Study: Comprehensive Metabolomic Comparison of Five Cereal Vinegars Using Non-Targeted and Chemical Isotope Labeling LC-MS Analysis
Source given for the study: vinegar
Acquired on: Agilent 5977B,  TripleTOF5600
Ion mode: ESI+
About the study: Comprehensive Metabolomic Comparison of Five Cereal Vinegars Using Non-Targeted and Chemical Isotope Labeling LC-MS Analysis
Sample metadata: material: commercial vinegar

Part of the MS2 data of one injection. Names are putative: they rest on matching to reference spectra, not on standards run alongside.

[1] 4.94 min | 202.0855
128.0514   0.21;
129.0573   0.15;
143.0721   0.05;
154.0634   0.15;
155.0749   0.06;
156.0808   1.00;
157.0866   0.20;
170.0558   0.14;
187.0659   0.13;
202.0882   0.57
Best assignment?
Ion C12H12NO2+, likely [M+H]+ of C12H11NO2; structure open.
Fragment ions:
202.0882: C12H12NO2+ precursor
156.0808: C11H10N+
129.0573: C9H7N+•

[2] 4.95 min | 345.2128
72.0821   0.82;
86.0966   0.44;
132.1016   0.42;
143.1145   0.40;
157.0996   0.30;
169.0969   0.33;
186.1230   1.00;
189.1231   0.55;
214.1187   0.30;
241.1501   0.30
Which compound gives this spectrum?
Ion C15H29N4O5+, likely [M+H]+ of C15H28N4O5; structure open.
Chance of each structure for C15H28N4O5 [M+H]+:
0.11 Asn-Val-Ile, CCC(C)C(NC(=O)C(NC(=O)C(N)CC(N)=O)C(C)C)C(=O)O
0.05 Asn-Val-Leu, CC(C)CC(NC(=O)C(NC(=O)C(N)CC(N)=O)C(C)C)C(=O)O
0.84 not listed
Fragment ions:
241.1501: C7H21N4O5+
214.1187: C9H16N3O3+
189.1231: C8H17N2O3+
186.1230: C8H16N3O2+
169.0969: C8H13N2O2+
132.1016: C6H14NO2+
86.0966: C5H12N+
72.0821: C4H10N+

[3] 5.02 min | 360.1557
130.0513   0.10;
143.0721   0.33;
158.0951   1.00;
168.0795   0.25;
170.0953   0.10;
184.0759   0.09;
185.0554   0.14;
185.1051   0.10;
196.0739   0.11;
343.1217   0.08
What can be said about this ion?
Ion C18H22N3O5+, likely [M+H]+ of C18H21N3O5; structure open.
Chance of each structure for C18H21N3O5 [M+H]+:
0.10 CC1NC(C(=O)NC(CCC(=O)O)C(=O)O)Cc2c1[nH]c1ccccc21 (in silico)
0.90 not listed
Fragment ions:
196.0739: C10H12O4+•
185.0554: C7H9N2O4+
184.0759: C12H10NO+
168.0795: C9H12O3+•
130.0513: C5H8NO3+

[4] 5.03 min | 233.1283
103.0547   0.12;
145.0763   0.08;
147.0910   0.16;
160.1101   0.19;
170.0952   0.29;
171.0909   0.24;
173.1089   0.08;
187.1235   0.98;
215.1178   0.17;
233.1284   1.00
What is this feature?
Ion C13H17N2O2+, likely [M+H]+ of C13H16N2O2; structure open.
Fragment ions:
233.1284: C13H17N2O2+ precursor
215.1178: C13H15N2O+
187.1235: C12H15N2+
173.1089: C11H13N2+
171.0909: C11H11N2+
147.0910: C9H11N2+
145.0763: C9H9N2+
103.0547: C8H7+

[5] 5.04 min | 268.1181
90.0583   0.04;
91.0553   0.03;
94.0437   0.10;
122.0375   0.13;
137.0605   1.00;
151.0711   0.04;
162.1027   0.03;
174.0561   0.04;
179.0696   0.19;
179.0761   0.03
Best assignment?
Composition C13H18NO5+; not identified further.
Fragment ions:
179.0696: C10H11O3+
137.0605: C8H9O2+
122.0375: C7H6O2+•

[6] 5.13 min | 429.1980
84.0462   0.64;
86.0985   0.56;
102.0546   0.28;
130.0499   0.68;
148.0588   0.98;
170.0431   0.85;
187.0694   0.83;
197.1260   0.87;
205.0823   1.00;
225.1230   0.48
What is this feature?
Ion C18H29N4O8+, likely [M+H]+ of C18H28N4O8; structure open. Likely class: Polypeptides.
Fragment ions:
225.1230: C11H17N2O3+
205.0823: C7H13N2O5+
197.1260: C5H17N4O4+
130.0499: C5H8NO3+
102.0546: C4H8NO2+

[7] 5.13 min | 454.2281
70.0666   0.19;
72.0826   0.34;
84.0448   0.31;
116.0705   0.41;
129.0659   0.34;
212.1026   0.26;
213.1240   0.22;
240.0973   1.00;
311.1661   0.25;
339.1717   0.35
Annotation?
Ion C20H32N5O7+, likely [M+H]+ of C20H31N5O7; structure open.
Chance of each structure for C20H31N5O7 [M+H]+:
0.17 CC(C)C(NC(=O)C(CCC(N)=O)NC(=O)C1CCC(=O)N1)C(=O)N1CCCC1C(=O)O (in silico)
0.83 not listed
Fragment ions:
339.1717: C18H21N5O2+•
240.0973: C10H14N3O4+
213.1240: C10H17N2O3+
212.1026: C9H14N3O3+
129.0659: C5H9N2O2+
116.0705: C5H10NO2+
84.0448: C4H6NO+

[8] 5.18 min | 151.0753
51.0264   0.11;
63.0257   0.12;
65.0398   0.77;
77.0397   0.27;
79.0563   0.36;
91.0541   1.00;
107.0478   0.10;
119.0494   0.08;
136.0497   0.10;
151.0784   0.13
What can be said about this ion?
Composition C9H11O2+; not identified further.
Fragment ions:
119.0494: C8H7O+
91.0541: C7H7+
77.0397: C6H5+
65.0398: C5H5+

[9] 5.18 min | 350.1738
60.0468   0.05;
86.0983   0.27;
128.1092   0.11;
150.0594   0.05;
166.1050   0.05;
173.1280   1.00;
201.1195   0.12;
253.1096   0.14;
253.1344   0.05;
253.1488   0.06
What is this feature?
Ion C14H28N3O5S+, likely [M+H]+ of C14H27N3O5S; structure open.
Chance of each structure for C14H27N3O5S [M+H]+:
0.11 Ser-Ile-Met, CCC(C)C(NC(=O)C(N)CO)C(=O)NC(CCSC)C(=O)O
0.06 Ser-Leu-Met, CSCCC(NC(=O)C(CC(C)C)NC(=O)C(N)CO)C(=O)O
0.83 not listed
Fragment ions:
253.1488: C11H25O4S+
173.1280: C8H17N2O2+
150.0594: C5H12NO2S+

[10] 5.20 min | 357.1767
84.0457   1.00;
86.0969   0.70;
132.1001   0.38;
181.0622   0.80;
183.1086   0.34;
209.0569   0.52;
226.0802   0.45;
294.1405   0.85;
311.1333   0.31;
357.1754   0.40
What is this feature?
Ion C15H25N4O6+, likely [M+H]+ of C15H24N4O6; structure open.
Fragment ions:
357.1754: C15H25N4O6+ precursor
209.0569: C9H9N2O4+
183.1086: C4H15N4O4+
181.0622: C8H9N2O3+
86.0969: C5H12N+
84.0457: C4H6NO+

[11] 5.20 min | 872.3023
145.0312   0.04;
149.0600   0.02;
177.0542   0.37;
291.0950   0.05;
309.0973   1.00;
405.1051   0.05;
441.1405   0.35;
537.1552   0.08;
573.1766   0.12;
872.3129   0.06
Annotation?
Ion C35H54NO24+, likely [M+NH4]+ of C35H50O24; structure open. Likely class: Cinnamic acids and derivatives.
Fragment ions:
872.3129: C35H54NO24+ precursor
441.1405: C20H25O11+
405.1051: C16H21O12+
309.0973: C15H17O7+
177.0542: C10H9O3+

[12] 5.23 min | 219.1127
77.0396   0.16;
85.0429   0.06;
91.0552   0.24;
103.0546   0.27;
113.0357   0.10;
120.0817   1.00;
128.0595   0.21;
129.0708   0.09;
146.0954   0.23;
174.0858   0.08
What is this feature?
Ion C12H15N2O2+, likely [M+H]+ of C12H14N2O2; structure open.
Chance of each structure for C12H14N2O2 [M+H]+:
0.26 Cyclo(L-Phe-Ala), CC1NC(=O)C(Cc2ccccc2)NC1=O
0.74 not listed
Fragment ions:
129.0708: C10H9+
120.0817: C8H10N+
113.0357: C4H5N2O2+
103.0546: C8H7+
91.0552: C7H7+
77.0396: C6H5+

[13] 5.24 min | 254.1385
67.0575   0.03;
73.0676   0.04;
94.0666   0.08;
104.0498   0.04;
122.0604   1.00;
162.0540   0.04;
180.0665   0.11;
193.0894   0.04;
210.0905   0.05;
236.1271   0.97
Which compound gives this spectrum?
Ion C13H20NO4+, likely [M+H]+ of C13H19NO4; structure open.
Fragment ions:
236.1271: C13H18NO3+
180.0665: C9H10NO3+
122.0604: C7H8NO+

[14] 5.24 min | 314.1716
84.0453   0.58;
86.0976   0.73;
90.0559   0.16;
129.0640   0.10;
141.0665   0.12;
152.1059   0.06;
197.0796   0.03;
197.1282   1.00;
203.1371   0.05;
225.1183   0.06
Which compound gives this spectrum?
Composition C14H24N3O5+; not identified further.
Fragment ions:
197.1282: C10H17N2O2+
141.0665: C6H9N2O2+
90.0559: C3H8NO2+
86.0976: C5H12N+
84.0453: C4H6NO+

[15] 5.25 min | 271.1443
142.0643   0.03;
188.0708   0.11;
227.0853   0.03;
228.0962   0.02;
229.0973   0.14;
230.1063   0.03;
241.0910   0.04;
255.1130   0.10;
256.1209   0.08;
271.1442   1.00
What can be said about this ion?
Composition C16H19N2O2+; not identified further.
Fragment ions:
271.1442: C16H19N2O2+ precursor
256.1209: C15H16N2O2+•
255.1130: C15H15N2O2+
230.1063: C13H14N2O2+•
229.0973: C13H13N2O2+
188.0708: C11H10NO2+

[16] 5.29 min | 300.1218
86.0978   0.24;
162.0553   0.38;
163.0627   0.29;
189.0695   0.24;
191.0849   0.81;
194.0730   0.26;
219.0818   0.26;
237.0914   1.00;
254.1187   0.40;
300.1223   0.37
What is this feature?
Ion C17H18NO4+, likely [M+H]+ of C17H17NO4; structure open.
Chance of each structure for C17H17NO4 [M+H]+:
0.11 O=C(O)C1Cc2cc(O)c(O)cc2C(Cc2ccccc2)N1
0.89 not listed
Fragment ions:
300.1223: C17H18NO4+ precursor
254.1187: C16H16NO2+
237.0914: C16H13O2+
219.0818: C16H11O+
194.0730: C14H10O+•
191.0849: C15H11+
189.0695: C15H9+
163.0627: C9H9NO2+•
162.0553: C9H8NO2+

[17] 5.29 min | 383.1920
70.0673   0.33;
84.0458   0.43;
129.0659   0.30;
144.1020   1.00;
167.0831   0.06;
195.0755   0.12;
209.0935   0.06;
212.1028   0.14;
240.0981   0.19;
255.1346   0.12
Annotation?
Ion C17H27N4O6+, likely [M+H]+ of C17H26N4O6; structure open.
Chance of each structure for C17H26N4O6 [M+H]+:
0.21 CCOC(=O)C1CCCN1C(=O)C(CCC(N)=O)NC(=O)C1CCC(=O)N1 (in silico)
0.79 not listed
Fragment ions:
255.1346: C12H19N2O4+
240.0981: C10H14N3O4+
212.1028: C9H14N3O3+
209.0935: C10H13N2O3+
195.0755: C9H11N2O3+
167.0831: C8H11N2O2+
144.1020: C7H14NO2+
129.0659: C5H9N2O2+
84.0458: C4H6NO+

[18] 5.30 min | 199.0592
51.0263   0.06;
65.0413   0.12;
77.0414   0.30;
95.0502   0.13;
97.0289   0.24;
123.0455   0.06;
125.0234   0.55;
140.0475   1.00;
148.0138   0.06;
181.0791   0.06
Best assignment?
Level 3: C9H10O5 | [M+H]+ | Syringic acid or isomer | COc1cc(C(=O)O)cc(OC)c1O.
Fragment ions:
140.0475: C7H8O3+•
125.0234: C6H5O3+
123.0455: C7H7O2+
97.0289: C5H5O2+
95.0502: C6H7O+

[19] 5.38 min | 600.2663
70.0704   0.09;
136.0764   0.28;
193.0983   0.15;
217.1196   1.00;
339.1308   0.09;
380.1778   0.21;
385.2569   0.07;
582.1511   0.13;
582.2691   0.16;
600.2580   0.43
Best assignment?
Ion C29H38N5O9+, likely [M+H]+ of C29H37N5O9; structure open. Likely class: Polypeptides.
Chance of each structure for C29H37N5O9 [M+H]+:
0.36 Gluten exorphin A5, CC(O)C(NC(=O)C1CCCN1C(=O)C(Cc1ccc(O)cc1)NC(=O)C(Cc1ccc(O)cc1)NC(=O)CN)C(=O)O
0.07 CC(O)C(NC(=O)C1CCCN1C(=O)C(Cc1ccc(O)cc1)NC(=O)CNC(=O)C(N)Cc1ccc(O)cc1)C(=O)O (in silico)
0.57 not listed
Fragment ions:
380.1778: C13H26N5O8+
339.1308: C14H19N4O6+
217.1196: C9H17N2O4+
193.0983: C10H13N2O2+
136.0764: C8H10NO+

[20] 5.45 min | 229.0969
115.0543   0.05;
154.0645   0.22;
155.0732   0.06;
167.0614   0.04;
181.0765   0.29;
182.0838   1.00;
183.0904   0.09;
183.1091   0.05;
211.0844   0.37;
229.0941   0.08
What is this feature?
Ion C13H13N2O2+, likely [M+H]+ of C13H12N2O2; structure open.
Chance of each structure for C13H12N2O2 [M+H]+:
0.48 1-(9H-pyrido[3,4-b]indol-1-yl)ethane-1,2-diol, OCC(O)c1nccc2c1[nH]c1ccccc12
0.06 [1-(hydroxymethyl)-9H-pyrido[3,4-b]indol-3-yl]methanol, OCc1cc2c([nH]c3ccccc32)c(CO)n1
0.05 [6-(hydroxymethyl)-1H-benzo[f]benzimidazol-7-yl]methanol, OCc1cc2cc3nc[nH]c3cc2cc1CO
0.41 not listed
Fragment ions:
182.0838: C12H10N2+•
181.0765: C12H9N2+
167.0614: C11H7N2+
154.0645: C11H8N+
115.0543: C9H7+

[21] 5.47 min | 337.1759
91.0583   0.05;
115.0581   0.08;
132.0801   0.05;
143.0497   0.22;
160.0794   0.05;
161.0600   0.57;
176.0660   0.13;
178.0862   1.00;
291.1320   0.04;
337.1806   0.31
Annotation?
Ion C17H25N2O5+, likely [M+H]+ of C17H24N2O5; structure open.
Chance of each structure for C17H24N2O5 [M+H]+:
0.07 CCC(C)C(NC(=O)C1Cc2cc(O)c(O)cc2C(C)N1)C(=O)O (in silico)
0.03 CC(C)CC(NC(=O)C1Cc2cc(O)c(O)cc2C(C)N1)C(=O)O (in silico)
0.90 not listed
Fragment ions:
337.1806: C17H25N2O5+ precursor
178.0862: C10H12NO2+
161.0600: C10H9O2+
143.0497: C10H7O+
132.0801: C9H10N+

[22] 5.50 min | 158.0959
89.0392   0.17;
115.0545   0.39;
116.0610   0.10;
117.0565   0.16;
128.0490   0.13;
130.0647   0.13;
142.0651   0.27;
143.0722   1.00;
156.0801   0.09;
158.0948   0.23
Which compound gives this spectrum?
Composition C11H12N+; not identified further. May be an in-source fragment.
Fragment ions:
143.0722: C10H9N+•
142.0651: C10H8N+
130.0647: C9H8N+
128.0490: C9H6N+
117.0565: C8H7N+•
115.0545: C9H7+
89.0392: C7H5+

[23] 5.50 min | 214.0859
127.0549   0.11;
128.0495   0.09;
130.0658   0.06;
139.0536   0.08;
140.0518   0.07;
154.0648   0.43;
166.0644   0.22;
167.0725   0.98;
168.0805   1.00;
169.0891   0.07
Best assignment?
Composition C13H12NO2+; not identified further.
Fragment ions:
168.0805: C12H10N+
167.0725: C12H9N+•
166.0644: C12H8N+
154.0648: C11H8N+
139.0536: C11H7+
130.0658: C9H8N+
128.0495: C9H6N+
127.0549: C10H7+

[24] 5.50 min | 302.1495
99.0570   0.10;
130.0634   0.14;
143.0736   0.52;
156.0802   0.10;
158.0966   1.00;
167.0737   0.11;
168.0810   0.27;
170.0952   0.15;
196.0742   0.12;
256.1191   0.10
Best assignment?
Ion C16H20N3O3+, likely [M+H]+ of C16H19N3O3; structure open.
Chance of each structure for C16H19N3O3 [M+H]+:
0.19 CC(NC(=O)C1Cc2c([nH]c3ccccc23)C(C)N1)C(=O)O (in silico)
0.81 not listed
Fragment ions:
168.0810: C12H10N+
167.0737: C12H9N+•
158.0966: C11H12N+
156.0802: C11H10N+
143.0736: C10H9N+•

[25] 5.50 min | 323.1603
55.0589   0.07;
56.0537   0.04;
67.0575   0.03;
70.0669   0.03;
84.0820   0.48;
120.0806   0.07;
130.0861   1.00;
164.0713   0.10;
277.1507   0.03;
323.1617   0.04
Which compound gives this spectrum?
Ion C16H23N2O5+, likely [M+H]+ of C16H22N2O5; structure open.
Chance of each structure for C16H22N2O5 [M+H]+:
0.14 CC(C)C(NCC(=O)O)C(=O)NC(Cc1ccccc1)C(=O)O (in silico)
0.03 CC(C)C(NCC(=O)NC(Cc1ccccc1)C(=O)O)C(=O)O (in silico)
0.83 not listed
Fragment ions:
323.1617: C16H23N2O5+ precursor
164.0713: C9H10NO2+
130.0861: C6H12NO2+
120.0806: C8H10N+
84.0820: C5H10N+

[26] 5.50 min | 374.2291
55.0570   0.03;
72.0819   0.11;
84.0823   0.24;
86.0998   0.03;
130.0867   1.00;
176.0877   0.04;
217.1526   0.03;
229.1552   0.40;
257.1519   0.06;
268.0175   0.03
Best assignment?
Ion C17H32N3O6+, likely [M+H]+ of C17H31N3O6; structure open.
Chance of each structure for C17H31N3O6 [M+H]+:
0.39 COC(=O)NC(C(=O)NC(C(=O)NC(C(=O)O)C(C)C)C(C)C)C(C)C
0.61 not listed
Fragment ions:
257.1519: C12H21N2O4+
229.1552: C11H21N2O3+
130.0867: C6H12NO2+
72.0819: C4H10N+

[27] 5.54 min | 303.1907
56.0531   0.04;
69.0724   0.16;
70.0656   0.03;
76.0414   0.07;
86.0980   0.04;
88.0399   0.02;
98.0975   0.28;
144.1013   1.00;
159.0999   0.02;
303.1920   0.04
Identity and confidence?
Ion C14H27N2O5+, likely [M+H]+ of C14H26N2O5; structure open.
Fragment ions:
303.1920: C14H27N2O5+ precursor
144.1013: C7H14NO2+
98.0975: C6H12N+

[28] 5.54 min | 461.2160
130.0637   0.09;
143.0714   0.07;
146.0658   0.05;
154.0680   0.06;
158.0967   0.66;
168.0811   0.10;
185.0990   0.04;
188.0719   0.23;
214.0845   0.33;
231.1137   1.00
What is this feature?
Composition C26H29N4O4+; not identified further.
Fragment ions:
231.1137: C13H15N2O2+
214.0845: C11H10N4O+•
188.0719: C11H10NO2+
168.0811: C12H10N+
158.0967: C11H12N+
143.0714: C7H11O3+

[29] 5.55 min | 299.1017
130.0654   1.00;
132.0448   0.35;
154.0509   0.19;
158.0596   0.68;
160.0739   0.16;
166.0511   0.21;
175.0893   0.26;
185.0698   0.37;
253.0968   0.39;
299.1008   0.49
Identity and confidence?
Composition C16H15N2O4+; not identified further.
Fragment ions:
299.1008: C16H15N2O4+ precursor
253.0968: C15H13N2O2+
185.0698: C8H11NO4+•
166.0511: C8H8NO3+
158.0596: C10H8NO+
154.0509: C7H8NO3+
132.0448: C8H6NO+
130.0654: C9H8N+

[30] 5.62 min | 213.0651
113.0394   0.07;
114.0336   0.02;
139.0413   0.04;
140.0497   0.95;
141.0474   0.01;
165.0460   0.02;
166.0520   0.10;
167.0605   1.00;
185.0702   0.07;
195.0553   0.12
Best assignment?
Ion C12H9N2O2+, likely [M+H]+ of C12H8N2O2; structure open.
Fragment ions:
195.0553: C12H7N2O+
185.0702: C11H9N2O+
167.0605: C11H7N2+
166.0520: C11H6N2+•
140.0497: C10H6N+
113.0394: C9H5+
